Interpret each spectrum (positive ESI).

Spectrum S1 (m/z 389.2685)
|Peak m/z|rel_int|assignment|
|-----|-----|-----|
|353.2467|1.00|C24H33O2+ loss of 2 H2O|
|371.2582|0.35|C24H35O3+ loss of H2O|
|159.1178|0.27||
|354.2522|0.26||
|197.1319|0.23|C15H17+|
|211.1470|0.23|C16H19+|
|145.1019|0.23|C11H13+|
|157.1002|0.21|C12H13+|
|335.2377|0.20|C24H31O+ loss of 3 H2O|
|225.1632|0.17|C17H21+|
|133.1018|0.16|C10H13+|
|95.0864|0.15||
|341.2472|0.13||
|131.0844|0.13|C10H11+|
|135.1168|0.13|C10H15+|
|147.1156|0.13||
|175.1098|0.13||
|171.1172|0.13|C13H15+|
Interpretation: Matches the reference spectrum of 3alpha,6beta,7beta,12alpha-Tetrahydroxy-5beta-cholan-24-oic Acid. Formula C24H40O6, ion [M+H-2H2O]+, structure CC(CCC(=O)O)C1CCC2C3C(O)C(O)C4CC(O)CCC4(C)C3CC(O)C12C. Retention time: 4.2 min.

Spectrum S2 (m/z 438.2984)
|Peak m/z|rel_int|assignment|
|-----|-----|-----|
|266.2842|1.00|C18H36N+|
|284.2947|0.24|C18H38NO+|
|267.2871|0.21||
|155.0110|0.07|C3H8O5P+|
|364.2622|0.07|C18H39NO4P+ loss of C3H6O2|
|438.2996|0.07|C21H45NO6P+ (precursor)|
|285.2990|0.04||
|420.2869|0.03|C21H43NO5P+ loss of H2O|
|84.0823|0.02||
Interpretation: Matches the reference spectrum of LPE O-16:1: C21H44NO6P, ion [M+H]+. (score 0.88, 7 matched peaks). Retention time: 6.6 min.

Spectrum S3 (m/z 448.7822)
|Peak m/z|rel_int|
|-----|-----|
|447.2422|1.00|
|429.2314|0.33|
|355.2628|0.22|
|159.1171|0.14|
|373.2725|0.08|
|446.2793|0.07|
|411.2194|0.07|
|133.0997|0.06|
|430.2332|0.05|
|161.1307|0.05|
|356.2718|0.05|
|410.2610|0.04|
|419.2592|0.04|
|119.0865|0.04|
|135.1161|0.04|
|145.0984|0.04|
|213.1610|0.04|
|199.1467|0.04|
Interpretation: No confident match or formula. Retention time: 5.0 min.

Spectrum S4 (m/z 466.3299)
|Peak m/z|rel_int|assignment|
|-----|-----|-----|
|294.3153|1.00|C20H40N+|
|295.3211|0.26||
|312.3270|0.25|C20H42NO+|
|466.3349|0.09||
|373.2301|0.08||
|448.3173|0.07|C23H47NO5P+ loss of H2O|
|149.0950|0.07|C10H13O+|
|355.2166|0.05||
|155.0106|0.05|C3H8O5P+|
|392.2943|0.04||
|313.3269|0.03||
|165.0499|0.03||
|449.3224|0.03||
Interpretation: Likely formula C23H48NO6P ([M+H]+, ion C23H49NO6P+). Retention time: 7.3 min.
Chance of each structure for C23H48NO6P [M+H]+: CCCCCCCCC=CCCCCCCCCNCCOP(=O)(O)OCC(O)CO (in silico), p=9%; not listed, p=91%

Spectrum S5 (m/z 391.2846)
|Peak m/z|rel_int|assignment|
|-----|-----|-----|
|355.2631|1.00|C24H35O2+ loss of 2 H2O|
|159.1168|0.58|C12H15+|
|147.1166|0.38|C11H15+|
|161.1322|0.37|C12H17+|
|135.1168|0.30|C10H15+|
|173.1323|0.25|C13H17+|
|133.1009|0.23|C10H13+|
|356.2668|0.23||
|213.1642|0.21|C16H21+|
|337.2524|0.20|C24H33O+ loss of 3 H2O|
|145.1005|0.20|C11H13+|
|199.1476|0.19|C15H19+|
|149.1325|0.18|C11H17+|
|119.0847|0.17|C9H11+|
|195.1383|0.15|C12H19O2+|
|121.1011|0.14|C9H13+|
|177.1275|0.14|C12H17O+|
|185.1317|0.13|C14H17+|
Interpretation: Likely formula C24H38O4 ([M+H]+, ion C24H39O4+). Retention time: 4.8 min.
Chance of each structure: CC(CCC(=O)O)C1CCC2C3CC(=O)C4CC(O)CCC4(C)C3CCC12C as [M+H]+, p=16%; 3beta,7beta-Dihydroxychol-5-en-24-oic Acid, CC(CCC(=O)O)C1CCC2C3C(O)C=C4CC(O)CCC4(C)C3CCC12C as [M+H]+, p=6%; Muricholic acid, CC(CCC(=O)O)C1CCC2C3C(O)C(O)C4CC(O)CCC4(C)C3CCC12C as [M+H-H2O]+, p=4%; 12alpha-hydroxy-3-oxo-5beta-cholan-24-oate, CC(CCC(=O)O)C1CCC2C3CCC4CC(=O)CCC4(C)C3CC(O)C12C as [M+H]+, p=4%; not listed, p=70%

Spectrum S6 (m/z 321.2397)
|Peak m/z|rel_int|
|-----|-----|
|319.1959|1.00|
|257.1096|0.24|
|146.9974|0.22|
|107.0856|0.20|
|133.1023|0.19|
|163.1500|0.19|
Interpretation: No confident match or formula. Retention time: 8.1 min.

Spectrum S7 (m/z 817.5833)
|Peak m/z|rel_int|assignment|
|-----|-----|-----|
|355.2633|1.00|C24H35O2+|
|373.2740|0.60|C24H37O3+|
|356.2667|0.27||
|374.2771|0.17||
|337.2527|0.10|C24H33O+|
|159.1165|0.04|C12H15+|
|357.2696|0.03||
|391.2839|0.03||
|338.2560|0.03||
|313.2165|0.02||
|343.2631|0.02||
|375.2799|0.02||
|161.1324|0.02||
|319.2423|0.02||
Interpretation: The ion is C48H81O10+. Class: Steroids and steroid derivatives. Retention time: 4.8 min.
Chance of each structure for C24H40O5 [2M+H]+: cholic acid, CC(CCC(=O)O)C1CCC2C3C(O)CC4CC(O)CCC4(C)C3CC(O)C12C, p=30%; not listed, p=70%

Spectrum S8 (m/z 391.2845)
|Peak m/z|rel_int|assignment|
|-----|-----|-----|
|355.2635|1.00|C24H35O2+ loss of 2 H2O|
|159.1161|0.77|C12H15+|
|133.1005|0.34|C10H13+|
|147.1166|0.30|C11H15+|
|356.2679|0.29||
|145.1001|0.28|C11H13+|
|373.2730|0.27|C24H37O3+ loss of H2O|
|173.1328|0.24|C13H17+|
|105.0695|0.22|C8H9+|
|131.0838|0.17||
|135.1183|0.16||
|161.1319|0.16|C12H17+|
|95.0864|0.14||
|119.0852|0.14|C9H11+|
|199.1484|0.14|C15H19+|
|177.1264|0.13|C12H17O+|
|121.1004|0.13|C9H13+|
|160.1195|0.12||
Interpretation: Likely formula C24H38O4 ([M+H]+, ion C24H39O4+). Class: Steroids and steroid derivatives. Retention time: 5.5 min.
Chance of each structure: CC(CCC(=O)O)C1CCC2C3CC(=O)C4CC(O)CCC4(C)C3CCC12C as [M+H]+, p=16%; 3beta,7beta-Dihydroxychol-5-en-24-oic Acid, CC(CCC(=O)O)C1CCC2C3C(O)C=C4CC(O)CCC4(C)C3CCC12C as [M+H]+, p=6%; Muricholic acid, CC(CCC(=O)O)C1CCC2C3C(O)C(O)C4CC(O)CCC4(C)C3CCC12C as [M+H-H2O]+, p=4%; 12alpha-hydroxy-3-oxo-5beta-cholan-24-oate, CC(CCC(=O)O)C1CCC2C3CCC4CC(=O)CCC4(C)C3CC(O)C12C as [M+H]+, p=4%; not listed, p=70%

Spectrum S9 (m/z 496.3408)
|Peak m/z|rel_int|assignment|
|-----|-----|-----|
|184.0733|1.00|C5H15NO4P+|
|496.3407|0.20|C24H51NO7P+ (precursor)|
|104.1072|0.15|C5H14NO+|
|185.0758|0.10||
|124.9976|0.09||
|258.1115|0.06||
|478.3312|0.06|C24H49NO6P+ loss of H2O|
|86.0976|0.04||
|311.2003|0.04||
Interpretation: Fragments are those of a lysophosphatidylcholine. Mass fits LPC 16:0, C24H50NO7P, as [M+H]+. Retention time: 6.5 min.

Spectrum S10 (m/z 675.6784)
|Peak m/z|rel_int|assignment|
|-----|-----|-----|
|338.3419|1.00|C22H44NO+|
|339.3454|0.26||
|321.3156|0.23|C22H41O+|
|303.3049|0.11|C22H39+|
|322.3187|0.05||
|135.1167|0.04||
|128.1065|0.03||
|149.1317|0.03||
|114.0916|0.03||
|198.1851|0.03||
|142.1224|0.03||
|111.1172|0.03||
|156.1376|0.03||
|97.1015|0.03||
|304.3079|0.03||
|170.1540|0.03||
|340.3484|0.03||
|226.2169|0.02||
Interpretation: The ion is C44H87N2O2+. Class: Fatty Acyls. Retention time: 9.2 min.

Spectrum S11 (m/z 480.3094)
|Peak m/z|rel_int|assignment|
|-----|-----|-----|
|339.2896|1.00|C21H39O3+|
|149.0953|0.32|C10H13O+|
|340.2928|0.18||
|308.2971|0.09||
|337.2763|0.08||
|81.0716|0.08||
|107.0862|0.08|C8H11+|
|135.1178|0.07||
|121.1016|0.06|C9H13+|
|95.0867|0.06||
|149.1364|0.06||
|109.0997|0.05||
|265.2523|0.05|C18H33O+|
|165.0910|0.05|C10H13O2+|
Interpretation: [M+H]+ of LPE 18:1, C23H46NO7P (rule-based lipid annotation). Retention time: 6.5 min.

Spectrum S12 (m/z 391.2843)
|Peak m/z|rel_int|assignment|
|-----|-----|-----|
|355.2630|1.00|C24H35O2+ loss of 2 H2O|
|159.1164|0.62|C12H15+|
|133.1009|0.29|C10H13+|
|337.2527|0.23|C24H33O+ loss of 3 H2O|
|356.2668|0.22||
|145.1008|0.21|C11H13+|
|161.1319|0.20|C12H17+|
|147.1165|0.20|C11H15+|
|199.1476|0.18|C15H19+|
|173.1321|0.18|C13H17+|
|373.2735|0.17|C24H37O3+ loss of H2O|
|135.1168|0.16|C10H15+|
|105.0698|0.16|C8H9+|
|213.1637|0.15|C16H21+|
|195.1378|0.13|C12H19O2+|
|131.0856|0.12|C10H11+|
|121.1010|0.11|C9H13+|
|107.0853|0.10|C8H11+|
Interpretation: The ion is C24H39O4+. Retention time: 4.9 min.

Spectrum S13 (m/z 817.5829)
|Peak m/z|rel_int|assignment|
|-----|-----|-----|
|355.2633|1.00|C24H35O2+|
|373.2740|0.51|C24H37O3+|
|356.2666|0.27||
|374.2768|0.14||
|337.2525|0.03||
|357.2701|0.03||
|375.2797|0.02||
Interpretation: The ion is C48H81O10+. Retention time: 5.2 min.
Chance of each structure for C24H40O5 [2M+H]+: cholic acid, CC(CCC(=O)O)C1CCC2C3C(O)CC4CC(O)CCC4(C)C3CC(O)C12C, p=30%; not listed, p=70%

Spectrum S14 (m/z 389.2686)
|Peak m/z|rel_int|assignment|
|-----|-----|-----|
|353.2468|1.00|C24H33O2+ loss of 2 H2O|
|145.1010|0.29|C11H13+|
|371.2577|0.28|C24H35O3+ loss of H2O|
|159.1166|0.27|C12H15+|
|355.2631|0.27||
|354.2480|0.22||
|225.1629|0.16|C17H21+|
|197.1326|0.16|C15H17+|
|147.1170|0.15|C11H15+|
|211.1448|0.14||
|185.1324|0.14|C14H17+|
|157.1019|0.13|C12H13+|
|259.1696|0.13|C17H23O2+|
|133.1023|0.13||
|245.1537|0.13|C16H21O2+|
|105.0698|0.11|C8H9+|
|252.1891|0.11||
|335.2406|0.11||
Interpretation: The ion is C24H37O4+. Class: Steroids and steroid derivatives. Retention time: 5.1 min.

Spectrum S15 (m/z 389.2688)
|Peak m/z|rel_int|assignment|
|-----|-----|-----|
|353.2477|1.00|C24H33O2+ loss of 2 H2O|
|335.2362|0.93|C24H31O+ loss of 3 H2O|
|371.2573|0.39|C24H35O3+ loss of H2O|
|317.2260|0.33|C24H29+ loss of H8O4|
|211.1480|0.31|C16H19+|
|133.1001|0.30|C10H13+|
|175.1114|0.30|C12H15O+|
|145.1011|0.28|C11H13+|
|245.1531|0.28|C16H21O2+|
|227.1427|0.27|C16H19O+|
|354.2498|0.27||
|159.1159|0.25|C12H15+|
|157.1003|0.25|C12H13+|
|199.1483|0.24|C15H19+|
|185.1311|0.24||
|225.1628|0.24|C17H21+|
|336.2404|0.24||
|197.1318|0.23|C15H17+|
Interpretation: The ion is C24H37O4+. Retention time: 4.9 min.

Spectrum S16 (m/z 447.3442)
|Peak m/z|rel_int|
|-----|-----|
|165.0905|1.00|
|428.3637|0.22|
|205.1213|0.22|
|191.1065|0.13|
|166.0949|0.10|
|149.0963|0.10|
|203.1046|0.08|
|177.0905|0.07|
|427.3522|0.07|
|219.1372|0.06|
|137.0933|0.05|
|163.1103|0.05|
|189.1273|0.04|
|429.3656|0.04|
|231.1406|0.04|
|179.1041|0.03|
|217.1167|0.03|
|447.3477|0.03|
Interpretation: No confident match or formula. Retention time: 8.9 min.

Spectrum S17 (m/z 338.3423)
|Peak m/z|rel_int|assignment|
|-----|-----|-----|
|135.1166|1.00|C10H15+|
|83.0861|0.90|C6H11+|
|97.1017|0.90|C7H13+|
|121.1013|0.74|C9H13+|
|338.3423|0.74|C22H44NO+ (precursor)|
|100.0760|0.72|C5H10NO+|
|114.0912|0.70|C6H12NO+|
|95.0858|0.69|C7H11+|
|149.1323|0.63|C11H17+|
|107.0857|0.56|C8H11+|
|111.0805|0.51|C7H11O+|
|109.1014|0.49|C8H13+|
|97.0653|0.47|C6H9O+|
|125.0960|0.47|C8H13O+|
|128.1065|0.45|C7H14NO+|
|93.0705|0.44|C7H9+|
|111.1167|0.40|C8H15+|
|69.0710|0.39||
Interpretation: The ion is C22H44NO+. Retention time: 9.2 min.

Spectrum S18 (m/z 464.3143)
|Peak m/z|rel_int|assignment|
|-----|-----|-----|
|292.3002|1.00|C20H38N+|
|310.3109|0.30|C20H40NO+|
|293.3029|0.25||
|155.0106|0.18|C3H8O5P+|
|464.3131|0.13|C23H47NO6P+ (precursor)|
|390.2773|0.09|C20H41NO4P+ loss of C3H6O2|
|149.0944|0.07||
|311.3139|0.07||
|98.9855|0.07||
|446.3039|0.05|C23H45NO5P+ loss of H2O|
|95.0865|0.04||
|142.0282|0.04||
|447.3086|0.03||
|294.3048|0.02||
Interpretation: Likely formula C23H46NO6P ([M+H]+, ion C23H47NO6P+). Retention time: 6.8 min.
Chance of each structure for C23H46NO6P [M+H]+: CCCCCC=CCC=CCCCCCCCCNCCOP(=O)(O)OCC(O)CO (in silico), p=14%; not listed, p=86%

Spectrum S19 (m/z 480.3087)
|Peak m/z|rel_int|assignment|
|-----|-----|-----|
|339.2894|1.00|C21H39O3+|
|340.2944|0.36||
|308.2925|0.15||
|309.2996|0.11||
|155.0120|0.08||
|265.2542|0.08||
|135.1153|0.07||
|119.0850|0.04|C9H11+|
|149.0930|0.04||
|123.1174|0.04||
|266.2792|0.04||
|421.2089|0.04||
Interpretation: Fragments are those of a lysophosphatidylethanolamine. Mass fits LPE 18:1, C23H46NO7P, as [M+H]+. Retention time: 6.6 min.

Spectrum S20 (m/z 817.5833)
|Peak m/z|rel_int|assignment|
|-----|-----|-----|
|355.2629|1.00|C24H35O2+|
|373.2736|0.62|C24H37O3+|
|356.2676|0.25||
|374.2752|0.17||
|337.2519|0.14|C24H33O+|
|353.2483|0.07|C24H33O2+|
|357.2705|0.05||
|371.2555|0.05|C24H35O3+|
|343.2675|0.04||
|354.2532|0.04||
|247.1675|0.03||
|319.2484|0.03||
|391.2874|0.03||
|375.2782|0.03||
|372.2611|0.03||
|207.1377|0.03||
|389.2654|0.02||
|338.2548|0.02||
Interpretation: The ion is C48H81O10+. Retention time: 4.8 min.
Chance of each structure for C24H40O5 [2M+H]+: cholic acid, CC(CCC(=O)O)C1CCC2C3C(O)CC4CC(O)CCC4(C)C3CC(O)C12C, p=30%; not listed, p=70%

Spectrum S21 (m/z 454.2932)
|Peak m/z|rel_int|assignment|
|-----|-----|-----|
|313.2743|1.00|C19H37O3+|
|314.2755|0.21||
|282.2776|0.18|C18H36NO+|
|109.1012|0.07|C8H13+|
|283.2823|0.07||
|173.0207|0.05|C3H10O6P+|
|95.0873|0.04||
|315.2846|0.04||
|155.0114|0.04||
|98.9869|0.03||
|71.0858|0.03||
|213.1609|0.03||
|216.0643|0.03||
|239.2320|0.03||
Interpretation: Fragments are those of a lysophosphatidylethanolamine. Mass fits LPE 16:0, C21H44NO7P, as [M+H]+. Branching and the place of the chain on the backbone are not determined. Retention time: 6.5 min.

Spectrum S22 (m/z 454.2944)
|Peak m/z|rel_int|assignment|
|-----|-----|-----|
|313.2732|1.00|C19H37O3+|
|314.2767|0.21||
|282.2787|0.17|C18H36NO+|
|283.2829|0.04||
|155.0089|0.04||
|239.2360|0.03||
|315.2822|0.03||
Interpretation: lysophosphatidylethanolamine; LPE 16:0; C21H44NO7P; [M+H]+. Branching and the place of the chain on the backbone are not determined. Retention time: 6.4 min.

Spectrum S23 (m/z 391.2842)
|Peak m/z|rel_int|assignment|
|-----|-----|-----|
|355.2637|1.00|C24H35O2+ loss of 2 H2O|
|147.1166|0.41|C11H15+|
|161.1321|0.30|C12H17+|
|159.1158|0.29|C12H15+|
|199.1488|0.23|C15H19+|
|133.1015|0.21|C10H13+|
|337.2518|0.20|C24H33O+ loss of 3 H2O|
|145.1001|0.20|C11H13+|
|135.1157|0.20|C10H15+|
|356.2677|0.18||
|213.1642|0.16|C16H21+|
|227.1791|0.16|C17H23+|
|119.0862|0.16|C9H11+|
|107.0861|0.14|C8H11+|
|309.2555|0.14|C23H33+ loss of CH6O4|
|245.1522|0.12|C16H21O2+|
|131.0851|0.12|C10H11+|
|373.2720|0.12|C24H37O3+ loss of H2O|
Interpretation: cholic acid, CC(CCC(=O)O)C1CCC2C3C(O)CC4CC(O)CCC4(C)C3CC(O)C12C or a close isomer (C24H40O5, [M+H-H2O]+). Class: Steroids and steroid derivatives. Retention time: 4.7 min.
Chance of each structure: 3alpha,12alpha-Dihydroxy-5beta-chol-8-en-24-oic Acid, CC(CCC(=O)O)C1CCC2C3=C(CC(O)C21C)C1(C)CCC(O)CC1CC3 as [M+H]+, p=16%; cholic acid, CC(CCC(=O)O)C1CCC2C3C(O)CC4CC(O)CCC4(C)C3CC(O)C12C as [M+H-H2O]+, p=10%; avicholic acid, CC(CCC(=O)O)C1C(O)CC2C3C(O)CC4CC(O)CCC4(C)C3CCC21C as [M+H-H2O]+, p=3%; not listed, p=71%

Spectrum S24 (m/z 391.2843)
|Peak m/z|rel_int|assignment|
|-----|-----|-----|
|309.2572|1.00|C23H33+ loss of CH6O4|
|355.2629|0.63|C24H35O2+ loss of 2 H2O|
|145.1012|0.57|C11H13+|
|337.2524|0.25|C24H33O+ loss of 3 H2O|
|199.1479|0.25|C15H19+|
|215.1783|0.22|C16H23+|
|310.2621|0.22||
|149.1325|0.21|C11H17+|
|213.1643|0.19|C16H21+|
|201.1633|0.18|C15H21+|
|147.1159|0.16|C11H15+|
|133.1002|0.15|C10H13+|
|161.1330|0.15|C12H17+|
|356.2654|0.14||
|159.1159|0.12|C12H15+|
|185.1322|0.11|C14H17+|
|227.1785|0.10|C17H23+|
|187.1479|0.10|C14H19+|
Interpretation: Level 2: 12-Ketolithocholic acid | C24H38O4 | [M+H]+ | C(CC(C)C1CCC2C3CCC4CC(O)CCC4(C)C3CC(=O)C12C)C(=O)O. Retention time: 5.7 min.

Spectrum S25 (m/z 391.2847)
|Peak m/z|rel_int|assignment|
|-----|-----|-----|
|355.2634|1.00|C24H35O2+ loss of 2 H2O|
|159.1164|0.47|C12H15+|
|147.1168|0.29|C11H15+|
|161.1323|0.27|C12H17+|
|356.2661|0.23||
|135.1166|0.20|C10H15+|
|173.1329|0.19|C13H17+|
|145.1008|0.18|C11H13+|
|133.1010|0.17|C10H13+|
|199.1482|0.16|C15H19+|
|337.2521|0.15|C24H33O+ loss of 3 H2O|
|213.1631|0.15|C16H21+|
|195.1374|0.15|C12H19O2+|
|121.1010|0.12|C9H13+|
|149.1319|0.12|C11H17+|
|177.1270|0.11|C12H17O+|
|185.1323|0.11|C14H17+|
|254.2033|0.11|C19H26+•|
Interpretation: Likely formula C24H38O4 ([M+H]+, ion C24H39O4+). Class: Steroids and steroid derivatives. Retention time: 4.8 min.
Chance of each structure: CC(CCC(=O)O)C1CCC2C3CC(=O)C4CC(O)CCC4(C)C3CCC12C as [M+H]+, p=16%; 3beta,7beta-Dihydroxychol-5-en-24-oic Acid, CC(CCC(=O)O)C1CCC2C3C(O)C=C4CC(O)CCC4(C)C3CCC12C as [M+H]+, p=6%; Muricholic acid, CC(CCC(=O)O)C1CCC2C3C(O)C(O)C4CC(O)CCC4(C)C3CCC12C as [M+H-H2O]+, p=4%; 12alpha-hydroxy-3-oxo-5beta-cholan-24-oate, CC(CCC(=O)O)C1CCC2C3CCC4CC(=O)CCC4(C)C3CC(O)C12C as [M+H]+, p=4%; not listed, p=70%

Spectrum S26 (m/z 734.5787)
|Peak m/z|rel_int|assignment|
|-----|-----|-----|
|554.5145|1.00|C34H68NO4+|
|282.2783|0.52|C18H36NO+|
|572.5238|0.41|C34H70NO5+|
|555.5187|0.34||
|300.2886|0.30|C18H38NO2+|
|573.5284|0.19||
|536.5085|0.17||
|283.2826|0.16||
|264.2684|0.16|C18H34N+|
|265.2607|0.11||
|537.5034|0.10|C38H65O+|
|318.3010|0.06|C18H40NO3+|
|518.4944|0.06||
|301.2940|0.06||
|272.2583|0.06|C16H34NO2+|
|556.5147|0.05||
|574.5243|0.05||
|284.8182|0.05||
Interpretation: Likely formula C40H79NO10 ([M+H]+, ion C40H80NO10+). Class: Sphingolipids. Retention time: 9.4 min.

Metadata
Source: Mus musculus
Mass spectrometer: impact
Study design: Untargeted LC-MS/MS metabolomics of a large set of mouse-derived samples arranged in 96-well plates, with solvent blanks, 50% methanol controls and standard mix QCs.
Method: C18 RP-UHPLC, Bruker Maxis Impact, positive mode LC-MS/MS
Keywords: GNPS, Metabolomics, mus musculus
Accession: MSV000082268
